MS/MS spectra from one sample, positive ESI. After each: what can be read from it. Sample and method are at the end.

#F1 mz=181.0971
strong (>30%): 149.071 [C8H9N2O+ (loss of CH4O)] 181.097 [precursor]
medium (5-30%): 93.070 [C7H9+ (loss of C2H4N2O2)] 97.065 [C6H9O+ (loss of C3H4N2O)] 121.101 131.016 135.080 163.087 [C9H11N2O+ (loss of H2O)]
weak (<5%): 95.049 [C6H7O+ (loss of C3H6N2O)] 107.085 [C8H11+ (loss of CH2N2O2)] 123.044 [C7H7O2+ (loss of C2H6N2)] 136.075 [C8H10NO+ (loss of CH3NO)] 139.087 [C7H11N2O+ (loss of C2H2O)] 149.027
Identity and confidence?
The ion is C9H13N2O2+. Confidence 0.99. It comes off at 1.3 min.

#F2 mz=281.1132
strong (>30%): 120.081 [C8H10N+ (loss of C5H7NO5)] 263.103 [C13H15N2O4+ (loss of H2O)] 281.114 [precursor]
medium (5-30%): 107.085 [C8H11+ (loss of C5H6N2O5)] 119.086 [C9H11+ (loss of C4H6N2O5)] 123.080 [C8H11O+ (loss of C5H6N2O4)] 161.096 [C11H13O+ (loss of C2H4N2O4)] 175.112 [C12H15O+ (loss of CH2N2O4)] 219.114 [C12H15N2O2+ (loss of CH2O3)] 235.108 [C12H15N2O3+ (loss of CH2O2)] 236.093 [C12H14NO4+ (loss of CH3NO)] 245.092 [C13H13N2O3+ (loss of 2 H2O)] 263.139 264.089
Annotation?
C13H17N2O5+; most likely C13H16N2O5 as [M+H]+. No structure assigned. Confidence 0.88. It comes off at 1.4 min.

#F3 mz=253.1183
strong (>30%): 235.109 [C12H15N2O3+ (loss of H2O)] 253.119 [precursor]
medium (5-30%): 103.039 [C4H7O3+ (loss of C8H10N2O)] 105.070 [C8H9+ (loss of C4H8N2O4)] 109.065 [C7H9O+ (loss of C5H8N2O3)] 142.098 207.113 [C11H15N2O2+ (loss of CH2O2)] 235.072 236.090
weak (<5%): 89.060 [C4H9O2+ (loss of C8H8N2O2)] 99.044 [C5H7O2+ (loss of C7H10N2O2)] 107.086 [C8H11+ (loss of C4H6N2O4)] 112.087 163.123 [C10H15N2+ (loss of C2H2O4)]
Which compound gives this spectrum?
The ion is C12H17N2O4+. Confidence 0.94. It comes off at 1.4 min.

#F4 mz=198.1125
strong (>30%): 124.076 [C7H10NO+ (loss of C3H6O2)] 166.087 [C9H12NO2+ (loss of CH4O)] 181.086 [C10H13O3+ (loss of NH3)]
medium (5-30%): 93.070 [C7H9+ (loss of C3H7NO3)] 121.065 [C8H9O+ (loss of C2H7NO2)] 139.076 [C8H11O2+ (loss of C2H5NO)] 148.076 [C9H10NO+ (loss of CH6O2)] 149.060 [C9H9O2+ (loss of CH7NO)] 153.091 [C9H13O2+ (loss of CH3NO)] 156.102 [C8H14NO2+ (loss of C2H2O)] 180.101 [C10H14NO2+ (loss of H2O)] 198.112 [precursor]
weak (<5%): 79.054 [C6H7+ (loss of C4H9NO3)] 138.091
What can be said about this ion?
The ion is C10H16NO3+. Confidence 1.00. It comes off at 1.9 min.

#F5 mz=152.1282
strong (>30%): 110.060 117.091 [C6H13O2+ (loss of H2O + NH3)] 135.102 [C6H15O3+ (loss of NH3)]
medium (5-30%): 82.065 107.049 124.076 134.060
weak (<5%): 83.050 89.060 91.054 99.081 [C6H11O+ (loss of 2 H2O + NH3)] 106.065 120.045 129.021
Best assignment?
C6H18NO3+; most likely C6H14O3 as [M+NH4]+. No structure assigned. Confidence 0.99. It comes off at 1.9 min.
Chance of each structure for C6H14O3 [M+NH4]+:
  Trimethylolpropane, CCC(CO)(CO)CO: 0.25
  1,1'-oxydi-2-propanol, CC(O)COCC(C)O: 0.13
  3-(3-hydroxypropoxy)propan-1-ol, OCCCOCCCO: 0.03
  none of these: 0.59

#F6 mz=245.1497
strong (>30%): 99.044 [C5H7O2+ (loss of C6H14N2O2)] 100.112 [C6H14N+ (loss of C5H7NO4)] 141.055 [C7H9O3+ (loss of C4H12N2O)]
medium (5-30%): 81.070 [C6H9+ (loss of C5H12N2O4)] 86.096 [C5H12N+ (loss of C6H9NO4)] 93.070 [C7H9+ (loss of C4H12N2O4)] 97.065 [C6H9O+ (loss of C5H12N2O3)] 109.065 [C7H9O+ (loss of C4H12N2O3)] 117.139 [C6H17N2+ (loss of C5H4O4)] 140.071 [C7H10NO2+ (loss of C4H11NO2)] 158.082 [C7H12NO3+ (loss of C4H9NO)] 200.092 [C9H14NO4+ (loss of C2H7N)] 209.165 227.177
What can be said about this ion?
The ion is C11H21N2O4+. Confidence 0.99. It comes off at 1.9 min.

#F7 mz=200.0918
strong (>30%): 99.044 [C5H7O2+ (loss of C4H7NO2)] 141.055 [C7H9O3+ (loss of C2H5NO)]
medium (5-30%): 110.060 [C6H8NO+ (loss of C3H6O3)] 123.044 [C7H7O2+ (loss of C2H7NO2)] 140.071 [C7H10NO2+ (loss of C2H4O2)]
weak (<5%): 95.049 183.066 200.091 [precursor]
What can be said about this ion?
The ion is C9H14NO4+. Confidence 1.00. It comes off at 2.0 min.

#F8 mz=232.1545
strong (>30%): 85.029 [C4H5O2+ (loss of C7H17NO2)] 135.102 [C6H15O3+ (loss of C5H7NO)] 137.060 [C8H9O2+ (loss of C3H13NO2)] 151.075 [C9H11O2+ (loss of C2H11NO2)] 174.149 [C9H20NO2+ (loss of C2H2O2)] 179.071 197.081 232.153 [precursor]
medium (5-30%): 99.044 [C5H7O2+ (loss of C6H15NO2)] 109.065 [C7H9O+ (loss of C4H13NO3)] 140.071 169.086 [C9H13O3+ (loss of C2H9NO)] 214.180 215.092
Which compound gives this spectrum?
The ion is C11H22NO4+. Confidence 0.98. It comes off at 2.0 min.

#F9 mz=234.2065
strong (>30%): 156.138 [C9H18NO+ (loss of C3H10O2)] 174.149 [C9H20NO2+ (loss of C3H8O)] 234.206 [precursor]
medium (5-30%): 98.097 [C6H12N+ (loss of C6H16O3)] 114.091 [C6H12NO+ (loss of C6H16O2)] 116.107 [C6H14NO+ (loss of C6H14O2)] 199.096
weak (<5%): 138.128 139.075 149.961 163.977 181.086 204.008 216.196
Annotation?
C12H28NO3+; most likely C12H27NO3 as [M+H]+. No structure assigned. Likely class: Organooxygen compounds. Confidence 0.98. It comes off at 2.3 min.

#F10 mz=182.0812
strong (>30%): 95.049 [C6H7O+ (loss of C3H5NO2)] 123.044 [C7H7O2+ (loss of C2H5NO)]
medium (5-30%): 140.071 [C7H10NO2+ (loss of C2H2O)] 164.107 182.081 [precursor]
weak (<5%): 94.065 [C6H8N+ (loss of C3H4O3)] 98.060 [C5H8NO+ (loss of C4H4O2)] 103.076 122.060 136.076 [C8H10NO+ (loss of CH2O2)] 141.055 [C7H9O3+ (loss of C2H3N)] 154.086 164.070 [C9H10NO2+ (loss of H2O)]
Identity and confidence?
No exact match. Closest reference: Vanillin, COc1cc(C=O)ccc1O ([M+H]+ 153.0546), shifted by +29.0265 (+CH3N). 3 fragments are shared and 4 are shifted. That gives C9H11NO3 ([M+H]+). Treat the relationship as a lead only. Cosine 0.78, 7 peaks. It comes off at 2.4 min.

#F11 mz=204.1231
strong (>30%): 81.070 [C6H9+ (loss of C3H9NO4)] 109.065 141.091 [C8H13O2+ (loss of CH5NO2)] 169.086 [C9H13O3+ (loss of H2O + NH3)] 187.097 [C9H15O4+ (loss of NH3)]
medium (5-30%): 95.086 99.081 123.080 127.075 [C7H11O2+ (loss of C2H7NO2)] 151.076 [C9H11O2+ (loss of 2 H2O + NH3)]
weak (<5%): 97.065 98.097 111.044 [C6H7O2+ (loss of C3H11NO2)] 138.055
Identity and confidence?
Level 3: related to the [M+NH4]+ ion of gamma-Octanolactone, CCCCC1CCC(=O)O1, with +CO2 (+43.9898 Da). 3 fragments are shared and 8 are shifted. So [M+NH4]+ of C9H14O4. Likely change: a carboxyl group added. The formula is firmer than the structure. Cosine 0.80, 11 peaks. It comes off at 2.4 min.

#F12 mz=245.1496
strong (>30%): 99.044 [C5H7O2+ (loss of C6H14N2O2)] 140.071 [C7H10NO2+ (loss of C4H11NO2)] 141.055 [C7H9O3+ (loss of C4H12N2O)]
medium (5-30%): 86.097 [C5H12N+ (loss of C6H9NO4)] 95.049 [C6H7O+ (loss of C5H14N2O3)] 109.065 [C7H9O+ (loss of C4H12N2O3)] 123.044 [C7H7O2+ (loss of C4H14N2O2)] 147.048 149.096 [C10H13O+ (loss of CH8N2O3)] 151.076 [C9H11O2+ (loss of C2H10N2O2)] 158.081 [C7H12NO3+ (loss of C4H9NO)] 182.081 [C9H12NO3+ (loss of C2H9NO)] 200.091 [C9H14NO4+ (loss of C2H7N)] 227.081
Identity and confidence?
The ion is C11H21N2O4+. Confidence 0.98. It comes off at 2.4 min.

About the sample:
Source given for the study: environmental samples
Instrument: Q Exactive
Study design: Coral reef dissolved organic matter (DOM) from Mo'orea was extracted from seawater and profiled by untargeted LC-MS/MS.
Sample: setting: coral reef, Mo'orea; method: Q Exactive LC-MS/MS, PPL extract; material: seawater DOM (PPL extract)
Project: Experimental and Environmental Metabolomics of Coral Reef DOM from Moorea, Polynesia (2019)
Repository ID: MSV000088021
